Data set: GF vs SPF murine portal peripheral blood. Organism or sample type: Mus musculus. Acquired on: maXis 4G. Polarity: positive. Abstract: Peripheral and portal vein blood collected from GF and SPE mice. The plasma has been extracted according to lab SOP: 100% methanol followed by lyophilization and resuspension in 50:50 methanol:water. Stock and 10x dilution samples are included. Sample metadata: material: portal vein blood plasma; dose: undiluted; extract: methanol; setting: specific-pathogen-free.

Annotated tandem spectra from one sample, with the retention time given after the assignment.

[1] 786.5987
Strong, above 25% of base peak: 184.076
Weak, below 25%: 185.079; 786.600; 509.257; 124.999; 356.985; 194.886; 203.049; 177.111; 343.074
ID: Lipid: PC 36:2 (C44H84NO8P, [M+H]+). Only the total of carbons and double bonds is known. RT = 7.0 min

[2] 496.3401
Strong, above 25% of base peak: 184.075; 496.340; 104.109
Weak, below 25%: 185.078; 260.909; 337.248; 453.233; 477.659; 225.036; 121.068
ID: LPC 16:0, C24H50NO7P, [M+H]+; lysophosphatidylcholine by its class-specific fragments. The spectrum gives chain length, not branching or attachment site. RT = 9.0 min

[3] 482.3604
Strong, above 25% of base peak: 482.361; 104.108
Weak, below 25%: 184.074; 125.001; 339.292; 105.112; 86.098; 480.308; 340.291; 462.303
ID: Level 3: C24H52NO6P | [M+H]+ | LPC O-16:0 or isomer. Branching and the place of the chain on the backbone are not determined. RT = 8.6 min

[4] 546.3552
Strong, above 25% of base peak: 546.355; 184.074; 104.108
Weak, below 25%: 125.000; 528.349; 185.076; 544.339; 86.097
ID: LPC 20:3, C28H52NO7P, [M+H]+; lysophosphatidylcholine by its class-specific fragments. RT = 8.4 min

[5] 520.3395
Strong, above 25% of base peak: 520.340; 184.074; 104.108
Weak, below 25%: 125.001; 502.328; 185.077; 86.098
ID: Lipid: LPC 18:2 (C26H50NO7P, [M+H]+). Double-bond position and branching are not determined. RT = 8.2 min

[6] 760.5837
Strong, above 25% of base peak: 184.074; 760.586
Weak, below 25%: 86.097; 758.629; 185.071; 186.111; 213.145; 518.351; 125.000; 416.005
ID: Lipid: PC 34:1 (C42H82NO8P, [M+H]+). RT = 8.5 min

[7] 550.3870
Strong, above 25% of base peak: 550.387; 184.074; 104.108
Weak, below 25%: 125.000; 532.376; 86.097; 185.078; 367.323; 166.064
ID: LPC 20:1, C28H56NO7P, [M+H]+; lysophosphatidylcholine by its class-specific fragments. RT = 9.3 min

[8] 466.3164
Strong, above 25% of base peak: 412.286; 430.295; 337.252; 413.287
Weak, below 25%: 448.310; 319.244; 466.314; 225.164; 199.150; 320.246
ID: C26H43NO6, seen as [M+H]+. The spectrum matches glycocholic acid, C1CC2(C)C(CC1O)CC(O)C1C2CC(O)C2(C)C(C(C)CCC(=O)NCC(=O)O)CCC12 (MSI level 2). Belongs to Lipids and lipid-like molecules > Steroids and steroid derivatives. RT = 6.2 min

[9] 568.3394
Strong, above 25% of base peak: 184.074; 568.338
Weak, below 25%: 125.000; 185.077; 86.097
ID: [M+H]+ of LPC 22:6, C30H50NO7P (rule-based lipid annotation). RT = 8.1 min

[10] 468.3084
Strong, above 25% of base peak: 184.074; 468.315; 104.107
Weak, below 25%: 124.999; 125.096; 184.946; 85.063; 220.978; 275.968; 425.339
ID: Lipid: LPC 14:0 (C22H46NO7P, [M+H]+). Branching and the place of the chain on the backbone are not determined. RT = 7.6 min

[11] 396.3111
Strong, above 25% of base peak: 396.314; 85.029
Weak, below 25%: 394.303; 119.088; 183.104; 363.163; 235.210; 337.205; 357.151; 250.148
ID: Composition C23H42NO4+; not identified further. Class: Fatty Acyls. (p = 0.91). RT = 7.8 min

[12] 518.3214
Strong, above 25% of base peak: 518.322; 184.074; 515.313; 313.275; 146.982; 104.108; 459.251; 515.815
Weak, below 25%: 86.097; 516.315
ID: Composition C24H50NNaO7P+; not identified further. Class: Glycerophospholipids. (p = 0.99). RT = 8.2 min

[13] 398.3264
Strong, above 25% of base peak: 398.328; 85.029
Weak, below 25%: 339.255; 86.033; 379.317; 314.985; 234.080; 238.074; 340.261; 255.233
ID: Lipid: CAR 16:1 (C23H43NO4, [M+H]+). The chain is known only by its carbons and double bonds. RT = 8.2 min

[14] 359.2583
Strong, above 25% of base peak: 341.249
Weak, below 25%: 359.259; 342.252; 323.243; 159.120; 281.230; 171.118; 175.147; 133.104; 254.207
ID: Composition C23H35O3+; not identified further. (p = 1.00). RT = 6.2 min

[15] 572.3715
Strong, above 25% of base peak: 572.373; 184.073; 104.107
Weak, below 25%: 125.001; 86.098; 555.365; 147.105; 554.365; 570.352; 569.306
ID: lysophosphatidylcholine; LPC 22:4; C30H54NO7P; [M+H]+. RT = 8.7 min

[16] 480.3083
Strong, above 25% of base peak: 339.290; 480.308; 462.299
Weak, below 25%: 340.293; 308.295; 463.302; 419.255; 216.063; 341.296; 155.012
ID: lysophosphatidylethanolamine; LPE 18:1; C23H46NO7P; [M+H]+. RT = 8.5 min

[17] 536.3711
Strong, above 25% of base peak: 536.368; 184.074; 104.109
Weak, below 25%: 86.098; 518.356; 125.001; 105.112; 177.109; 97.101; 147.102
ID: Fragments are those of a lysophosphatidylcholine. Mass fits LPC 19:1, C27H54NO7P, as [M+H]+. The chain is known only by its carbons and double bonds. RT = 8.9 min

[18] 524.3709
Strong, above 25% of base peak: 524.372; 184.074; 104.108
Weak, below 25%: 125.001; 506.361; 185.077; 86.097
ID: LPC 18:0, C26H54NO7P, [M+H]+; lysophosphatidylcholine by its class-specific fragments. Branching and the place of the chain on the backbone are not determined. RT = 9.1 min

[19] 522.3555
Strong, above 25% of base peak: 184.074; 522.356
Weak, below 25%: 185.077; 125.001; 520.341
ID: Composition C26H53NO7P+; not identified further. Class: Glycerophospholipids. (p = 1.00). RT = 8.5 min

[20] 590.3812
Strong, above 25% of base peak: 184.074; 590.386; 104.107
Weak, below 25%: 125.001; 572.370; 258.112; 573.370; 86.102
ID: Ion C30H57NO8P+, likely [M+H]+ of C30H56NO8P; structure open. (p = 0.94). RT = 8.9 min.
Chance of each structure for C30H56NO8P [M+H]+: CCCCCc1oc(CCCCCCCCCCC(=O)OCC(O)COP(=O)([O-])OCC[N+](C)(C)C)c(C)c1C (in silico) 0.13 | CCCCCc1oc(CCCCCCCCCCC(=O)OC(CO)COP(=O)([O-])OCC[N+](C)(C)C)c(C)c1C (in silico) 0.07 | none of these 0.80

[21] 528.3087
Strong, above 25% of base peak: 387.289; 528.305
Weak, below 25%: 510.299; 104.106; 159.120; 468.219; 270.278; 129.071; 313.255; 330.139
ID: Formula only (level 4): ion C27H47NO7P+; adduct uncertain. RT = 8.3 min

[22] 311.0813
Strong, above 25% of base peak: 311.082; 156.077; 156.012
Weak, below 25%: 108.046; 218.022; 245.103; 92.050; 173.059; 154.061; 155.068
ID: [M+H]+ of Sulfadimethoxine (C12H14N4O4S); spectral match. COc1cc(NS(=O)(=O)c2ccc(N)cc2)nc(OC)n1 The spectrum does not separate it from Sulfadoxine (COc1ncnc(NS(=O)(=O)c2ccc(N)cc2)c1OC). RT = 5.0 min

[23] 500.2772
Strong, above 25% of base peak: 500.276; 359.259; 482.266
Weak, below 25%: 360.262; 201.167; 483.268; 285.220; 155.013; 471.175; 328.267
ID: Fragments are those of a lysophosphatidylethanolamine. Mass fits LPE 20:5, C25H42NO7P, as [M+H]+. RT = 7.7 min

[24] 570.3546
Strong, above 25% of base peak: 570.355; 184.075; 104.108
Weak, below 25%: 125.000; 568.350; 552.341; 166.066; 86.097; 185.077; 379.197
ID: Lipid: LPC 22:5 (C30H52NO7P, [M+H]+). Double-bond position and branching are not determined. RT = 8.5 min
